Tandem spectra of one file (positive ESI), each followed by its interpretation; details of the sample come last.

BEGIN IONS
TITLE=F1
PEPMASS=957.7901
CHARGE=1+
957.789 100 precursor
679.567 3
677.549 3 C43H74NaO4+
657.582 2 C43H77O4+
655.569 1 C43H75O4+
619.471 4
597.489 2 C39H65O4+
218.088 1
135.117 1 C10H15+
121.101 2
109.101 2 C8H13+
107.086 1 C8H11+
97.101 1 C7H13+
95.086 4 C7H11+
93.070 3 C7H9+
83.086 2 C6H11+
81.070 5 C6H9+
79.055 1 C6H7+
END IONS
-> Likely formula C61H106O6 ([M+Na]+, ion C61H106NaO6+). Class: Glycerolipids. RT = 636 s Collision energy 30.

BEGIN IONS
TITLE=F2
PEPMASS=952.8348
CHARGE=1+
935.808 11 C61H107O6+ (loss of NH3)
657.583 100 C43H77O4+
655.567 73 C43H75O4+
627.535 16 C41H71O4+
625.519 18 C41H69O4+
597.489 92 C39H65O4+
261.221 22 C18H29O+
135.117 19 C10H15+
123.117 15 C9H15+
121.101 25
109.101 27 C8H13+
107.086 18 C8H11+
97.101 15 C7H13+
95.086 51 C7H11+
93.070 27 C7H9+
83.086 19 C6H11+
81.070 55 C6H9+
79.054 18 C6H7+
END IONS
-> triacylglycerol; TG 58:6; C61H106O6; [M+NH4]+. Only the total of carbons and double bonds is known. RT = 637 s Collision energy 30.

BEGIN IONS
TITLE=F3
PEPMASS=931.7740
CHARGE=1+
931.774 100 precursor
653.549 3 C41H74NaO4+
651.532 3 C41H72NaO4+
631.567 2 C41H75O4+
629.554 1
621.488 1 C41H65O4+
619.469 4 C39H64NaO4+
597.489 2 C39H65O4+
232.931 1
121.101 1
109.101 2 C8H13+
107.086 1 C8H11+
95.086 3 C7H11+
93.070 1 C7H9+
83.086 1 C6H11+
81.070 3 C6H9+
79.054 1 C6H7+
71.086 1 C5H11+
END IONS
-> Likely formula C59H104O6 ([M+Na]+, ion C59H104NaO6+). Class: Glycerolipids. RT = 635 s Collision energy 30.

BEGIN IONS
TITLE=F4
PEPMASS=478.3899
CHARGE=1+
88.112 100 C5H14N+
END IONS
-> Ion formula C29H52NO4+; adduct and structure open. Class: Steroids and steroid derivatives. RT = 636 s Collision energy 30.

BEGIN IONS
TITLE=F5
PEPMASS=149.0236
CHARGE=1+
149.024 100 precursor
145.819 1
121.040 5
121.029 24 C7H5O2+ (loss of CO)
113.854 1
111.044 1
93.034 3 C6H5O+ (loss of C2O2)
END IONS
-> Ion formula C8H5O3+; adduct and structure open. RT = 637 s Collision energy 30.

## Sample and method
Organism or sample type: Arabidopsis thaliana
Mass spectrometer: Thermo Q Exactive HF hybrid Orbitrap
Material: plant tissue
Method: lipidomics, CSH C18, positive mode
Data set: Arabidopsis Nit1 knockout metabolomics
